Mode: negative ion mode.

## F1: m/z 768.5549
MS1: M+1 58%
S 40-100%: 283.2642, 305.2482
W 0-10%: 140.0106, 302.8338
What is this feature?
phosphatidylethanolamine; PE 18:0_20:3; C43H80NO8P; [M-H]-. RT = 857 s Energy setting: 30.
Peaks:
- 305.2482 C20H33O2-
- 283.2642 C18H35O2-

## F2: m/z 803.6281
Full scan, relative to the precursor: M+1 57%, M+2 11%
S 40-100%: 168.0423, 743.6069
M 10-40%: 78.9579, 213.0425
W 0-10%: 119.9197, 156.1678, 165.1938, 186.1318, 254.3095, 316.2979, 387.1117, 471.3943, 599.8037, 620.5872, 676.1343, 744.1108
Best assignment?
Level 3: SM 38:1;O2 | C43H87N2O6P | [M+HCOO]-. Sum composition; the individual chains are not resolved. RT = 862 s Energy setting: 30.
Peaks:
- 743.6069 C42H84N2O6P- loss of C2H4O2
- 213.0425 C8H10N2O3P-
- 168.0423 C4H11NO4P-

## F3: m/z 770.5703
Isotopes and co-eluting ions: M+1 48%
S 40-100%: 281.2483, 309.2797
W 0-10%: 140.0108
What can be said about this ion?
PE 18:1_20:1, C43H82NO8P, [M-H]-; phosphatidylethanolamine by its class-specific fragments. Chain lengths come from the fragments; sn-positions and double-bond positions are open. RT = 867 s Energy setting: 30.
Peaks:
- 309.2797 C20H37O2-
- 281.2483 C18H33O2-
- 140.0108 C2H7NO4P-

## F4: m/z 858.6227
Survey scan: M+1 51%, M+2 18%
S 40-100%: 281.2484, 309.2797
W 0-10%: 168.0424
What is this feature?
C47H89NO10P-; most likely C46H88NO8P as [M+HCOO]-. No structure assigned. Likely class: Glycerophospholipids. (p = 0.97). RT = 868 s Energy setting: 30.
Peaks:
- 309.2797 C20H37O2-
- 281.2484 C18H33O2-
- 168.0424 C4H11NO4P-

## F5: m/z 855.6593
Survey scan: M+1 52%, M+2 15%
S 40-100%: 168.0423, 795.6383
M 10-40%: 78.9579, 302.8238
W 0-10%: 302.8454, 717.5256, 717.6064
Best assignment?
sphingomyelin; SM 42:3;O2; C47H91N2O6P; [M+HCOO]-. Sum composition; the individual chains are not resolved. RT = 868 s Energy setting: 30.
Peaks:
- 795.6383 C46H88N2O6P- loss of C2H4O2
- 717.6064 C44H82N2O3P-
- 168.0423 C4H11NO4P-

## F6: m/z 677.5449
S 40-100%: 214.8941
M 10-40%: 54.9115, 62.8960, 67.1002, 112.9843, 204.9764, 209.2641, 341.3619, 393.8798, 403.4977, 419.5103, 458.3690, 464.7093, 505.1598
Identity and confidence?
Unassigned. RT = 870 s Energy setting: 30.

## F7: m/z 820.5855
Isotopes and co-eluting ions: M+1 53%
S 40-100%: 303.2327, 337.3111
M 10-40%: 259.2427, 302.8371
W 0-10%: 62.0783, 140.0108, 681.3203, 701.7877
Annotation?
PE 20:4_22:1, C47H84NO8P, [M-H]-; phosphatidylethanolamine by its class-specific fragments. RT = 872 s Energy setting: 30.
Peaks:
- 337.3111 C22H41O2-
- 303.2327 C20H31O2-
- 259.2427 C19H31-
- 140.0108 C2H7NO4P-

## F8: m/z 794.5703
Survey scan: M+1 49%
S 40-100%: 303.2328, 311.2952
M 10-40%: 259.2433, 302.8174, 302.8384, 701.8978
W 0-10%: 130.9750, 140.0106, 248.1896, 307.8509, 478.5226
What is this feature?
PE 20:0_20:4, C45H82NO8P, [M-H]-; phosphatidylethanolamine by its class-specific fragments. Chain lengths come from the fragments; sn-positions and double-bond positions are open. RT = 887 s Energy setting: 30.
Peaks:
- 311.2952 C20H39O2-
- 303.2328 C20H31O2-
- 259.2433 C19H31-

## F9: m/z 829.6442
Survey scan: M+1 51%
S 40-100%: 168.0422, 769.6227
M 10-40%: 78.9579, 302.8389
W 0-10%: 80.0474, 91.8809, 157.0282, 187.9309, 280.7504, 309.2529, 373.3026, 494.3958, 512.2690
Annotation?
sphingomyelin; SM 40:2;O2; C45H89N2O6P; [M+HCOO]-. Only the total of carbons and double bonds is known. RT = 887 s Energy setting: 30.
Peaks:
- 769.6227 C44H86N2O6P- loss of C2H4O2
- 168.0422 C4H11NO4P-

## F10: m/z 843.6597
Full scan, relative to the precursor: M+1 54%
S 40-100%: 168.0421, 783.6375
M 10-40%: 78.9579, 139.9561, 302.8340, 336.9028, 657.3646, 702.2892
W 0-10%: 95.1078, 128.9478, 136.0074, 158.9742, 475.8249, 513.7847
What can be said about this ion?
SM 41:2;O2, C46H91N2O6P, [M+HCOO]-; sphingomyelin by its class-specific fragments. RT = 905 s Energy setting: 30.
Peaks:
- 783.6375 C45H88N2O6P- loss of C2H4O2
- 168.0421 C4H11NO4P-

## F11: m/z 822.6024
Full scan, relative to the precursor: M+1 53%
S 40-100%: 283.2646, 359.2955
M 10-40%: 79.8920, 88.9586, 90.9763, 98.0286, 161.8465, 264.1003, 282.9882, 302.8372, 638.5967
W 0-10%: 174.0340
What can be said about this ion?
C47H85NO8P-; most likely C47H86NO8P as [M-H]-. No structure assigned. Likely class: Glycerophospholipids. (p = 0.91). RT = 921 s Energy setting: 30.
Peaks:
- 359.2955 C24H39O2-
- 283.2646 C18H35O2-
- 264.1003 C10H19NO5P-

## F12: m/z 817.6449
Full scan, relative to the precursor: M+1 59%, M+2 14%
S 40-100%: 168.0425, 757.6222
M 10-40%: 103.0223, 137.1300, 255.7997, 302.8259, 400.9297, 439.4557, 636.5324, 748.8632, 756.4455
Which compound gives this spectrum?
[M+HCOO]- of SM 39:1;O2, C44H89N2O6P (rule-based lipid annotation). RT = 923 s Energy setting: 30.
Peaks:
- 757.6222 C43H86N2O6P- loss of C2H4O2
- 636.5324 C35H75NO6P-
- 168.0425 C4H11NO4P-

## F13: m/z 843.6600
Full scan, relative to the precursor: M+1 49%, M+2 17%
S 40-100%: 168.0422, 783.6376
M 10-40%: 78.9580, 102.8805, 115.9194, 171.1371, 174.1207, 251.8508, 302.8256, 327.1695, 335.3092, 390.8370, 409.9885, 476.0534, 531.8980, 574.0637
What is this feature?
SM 41:2;O2, C46H91N2O6P, [M+HCOO]-; sphingomyelin by its class-specific fragments. RT = 936 s Energy setting: 30.
Peaks:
- 783.6376 C45H88N2O6P- loss of C2H4O2
- 327.1695 C12H28N2O6P-
- 168.0422 C4H11NO4P-

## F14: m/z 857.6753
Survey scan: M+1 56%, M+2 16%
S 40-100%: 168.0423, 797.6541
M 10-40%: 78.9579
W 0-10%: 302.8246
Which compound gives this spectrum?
SM 42:2;O2, C47H93N2O6P, [M+HCOO]-; sphingomyelin by its class-specific fragments. Sum composition; the individual chains are not resolved. RT = 950 s Energy setting: 30.
Peaks:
- 797.6541 C46H90N2O6P- loss of C2H4O2
- 168.0423 C4H11NO4P-

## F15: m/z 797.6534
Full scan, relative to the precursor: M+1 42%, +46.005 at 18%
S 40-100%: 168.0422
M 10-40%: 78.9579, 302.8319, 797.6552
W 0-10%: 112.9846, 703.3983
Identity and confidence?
C46H90N2O6P-; most likely C46H91N2O6P as [M-H]-. No structure assigned. (p = 0.94). RT = 950 s Energy setting: 30.
Peaks:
- 797.6552 C46H90N2O6P- (precursor)
- 168.0422 C4H11NO4P-

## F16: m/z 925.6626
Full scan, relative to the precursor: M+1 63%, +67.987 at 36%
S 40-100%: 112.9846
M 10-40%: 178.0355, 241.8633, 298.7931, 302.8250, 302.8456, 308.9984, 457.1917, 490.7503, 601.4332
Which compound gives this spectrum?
The ion is C49H95N2NaO10P-. Another ion of the same compound would help confirm this. (p = 0.98). RT = 950 s Energy setting: 30.
Peaks:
- 308.9984 C7H11NaO10P-
- 178.0355 C5H8NO6-
- 112.9846 C2H2NaO4-

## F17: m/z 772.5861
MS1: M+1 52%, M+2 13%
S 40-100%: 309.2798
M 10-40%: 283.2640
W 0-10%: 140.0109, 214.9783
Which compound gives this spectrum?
[M-H]- of PE 18:0_20:1, C43H84NO8P (rule-based lipid annotation). Double-bond positions are not determined. RT = 953 s Energy setting: 30.
Peaks:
- 309.2798 C20H37O2-
- 283.2640 C18H35O2-
- 140.0109 C2H7NO4P-

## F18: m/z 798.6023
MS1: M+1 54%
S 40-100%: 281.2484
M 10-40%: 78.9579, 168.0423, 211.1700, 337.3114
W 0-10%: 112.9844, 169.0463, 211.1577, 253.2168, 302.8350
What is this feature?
phosphatidylethanolamine; PE 18:1_22:1; C45H86NO8P; [M-H]-. Double-bond positions are not determined. RT = 954 s Energy setting: 30.
Peaks:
- 337.3114 C22H41O2-
- 281.2484 C18H33O2-
- 253.2168 C16H29O2-
- 211.1700 C13H23O2-
- 168.0423 C4H11NO4P-

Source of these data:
Acquired on: Thermo Q Exactive HF-X Orbitrap
Run details: run type: pooled QC; method: data-dependent MS2, negative mode; chromatography: Reversed phase; Thermo Accucore C30 (150 x 2.1mm,2.6um); material: Hep3B Cells
Title: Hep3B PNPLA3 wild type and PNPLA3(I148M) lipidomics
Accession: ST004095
